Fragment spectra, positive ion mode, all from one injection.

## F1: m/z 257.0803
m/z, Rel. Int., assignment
121.0282, 100, C7H5O2+ loss of C8H8O2
147.0436, 19, C9H7O2+ loss of C6H6O2
201.0181, 19, 
219.0285, 17, 
257.0809, 16, C15H13O4+ precursor
95.0855, 5, 
138.0917, 5, 
239.1787, 5, 
131.0854, 4, 
Interpretation: Ion C15H13O4+, likely [M+H]+ of C15H12O4; structure open. RT 9.9 min.
Possible structures for C15H12O4 [M+H]+ (probability): 2-(2,5-dihydroxyphenyl)-2,3-dihydrochromen-4-one, O=C1CC(c2cc(O)ccc2O)Oc2ccccc21 0.04 | 2',3,4-trihydroxy-trans-chalcone, O=C(C=Cc1ccc(O)c(O)c1)c1ccccc1O 0.03 | 2-(2,3-dihydroxyphenyl)-2,3-dihydrochromen-4-one, O=C1CC(c2cccc(O)c2O)Oc2ccccc21 0.03 | not listed 0.90

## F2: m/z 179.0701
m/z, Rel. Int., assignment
147.0438, 100, C9H7O2+ coumaroyl acylium
179.0701, 65, C10H11O3+ precursor
161.0595, 59, C10H9O2+ loss of H2O
119.0490, 25, C8H7O+ loss of C2H4O2
133.0646, 24, C9H9O+ loss of CH2O2
105.0697, 14, C8H9+ loss of C2H2O3
91.0541, 10, C7H7+ benzyl/tropylium
55.0181, 9, C3H3O+ loss of C7H8O2
148.0471, 9, 
56.9651, 9, 
Interpretation: Neutral formula C10H10O3 ([M+H]+); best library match Coniferyl aldehyde, SMILES COc1cc(C=CC=O)ccc1O. Stereochemistry is not determined. RT 10.1 min.

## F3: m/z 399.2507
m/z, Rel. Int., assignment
357.2022, 100, C15H34O7P+ loss of C3H6
358.2060, 41, 
359.2173, 35, 
57.0699, 19, C4H9+ (*CCCC)
199.0729, 18, C6H16O5P+
98.9839, 17, H4O4P+
55.0545, 13, C4H7+
293.0871, 5, 
273.7617, 4, 
101.0957, 4, C6H13O+ (*CCOCCCC)
Interpretation: Best structure, with high confidence: Tri(butoxyethyl)phosphate, CCCCOCCOP(=O)(OCCOCCCC)OCCOCCCC (C18H39O7P, [M+H]+). RT 10.9 min.
Possible structures for C18H39O7P [M+H]+ (probability): Tri(butoxyethyl)phosphate, CCCCOCCOP(=O)(OCCOCCCC)OCCOCCCC 0.96 | not listed 0.04

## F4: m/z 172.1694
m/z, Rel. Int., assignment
172.1692, 100, C10H22NO+ precursor
88.0755, 16, C4H10NO+ loss of C6H12
102.0911, 7, C5H12NO+ loss of C5H10
109.1008, 6, C8H13+ loss of C2H9NO
131.0853, 6, 
132.0031, 5, 
130.9660, 3, 
72.0440, 2, C3H6NO+ loss of C7H16
145.1001, 2, 
81.0696, 2, C6H9+ loss of C4H13NO
Interpretation: Ion C10H22NO+, likely [M+H]+ of C10H21NO; structure open. RT 10.4 min.
Possible structures for C10H21NO [M+H]+ (probability): Decanamide, CCCCCCCCCC(N)=O 0.23 | not listed 0.77

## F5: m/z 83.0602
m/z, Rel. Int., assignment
83.0601, 100, C4H7N2+ precursor
56.0497, 23, C3H6N+ loss of HCN
55.0545, 4, 
74.0961, 4, 
Interpretation: Ion C4H7N2+, likely [M+H]+ of C4H6N2; structure open. RT 9.9 min.
Possible structures for C4H6N2 [M+H]+ (probability): Fomepizole, Cc1cn[nH]c1 0.38 | 4-methylimidazole, Cc1cnc[nH]1 0.07 | not listed 0.55

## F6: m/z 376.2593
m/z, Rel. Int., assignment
376.2583, 100, C21H34N3O3+ precursor
135.1165, 57, C10H15+
95.0854, 23, C7H11+
89.0595, 17, 
302.1858, 16, C17H24N3O2+ loss of C4H10O
107.0853, 14, C8H11+
109.1010, 14, C8H13+
121.1010, 13, C9H13+
293.1843, 12, 
151.0962, 12, 
Interpretation: Composition C21H34N3O3+; not identified further. RT 10.4 min.

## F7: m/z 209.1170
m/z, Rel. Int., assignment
168.0779, 100, C9H12O3+•
194.0935, 25, C11H14O3+•
153.0544, 14, C8H9O3+ loss of C4H8
209.1169, 11, C12H17O3+ precursor
169.0812, 7, 
Interpretation: Composition C12H17O3+; not identified further. RT 10.4 min.

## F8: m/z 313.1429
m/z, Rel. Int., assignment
91.0541, 100, C7H7+
149.0231, 48, C8H5O3+ loss of C11H16O
107.0489, 22, C7H7O+
277.2166, 4, 
Interpretation: Benzyl butyl phthalate, CCCCOC(=O)c1ccccc1C(=O)OCc1ccccc1 or a close isomer (C19H20O4, [M+H]+). RT 10.9 min.
Possible structures for C19H20O4 [M+H]+ (probability): Benzyl butyl phthalate, CCCCOC(=O)c1ccccc1C(=O)OCc1ccccc1 0.46 | not listed 0.54

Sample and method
Organisms in the study include: Aspergillaceae sp., Meruliaceae sp.
Acquired on: Q Exactive Plus
Preparation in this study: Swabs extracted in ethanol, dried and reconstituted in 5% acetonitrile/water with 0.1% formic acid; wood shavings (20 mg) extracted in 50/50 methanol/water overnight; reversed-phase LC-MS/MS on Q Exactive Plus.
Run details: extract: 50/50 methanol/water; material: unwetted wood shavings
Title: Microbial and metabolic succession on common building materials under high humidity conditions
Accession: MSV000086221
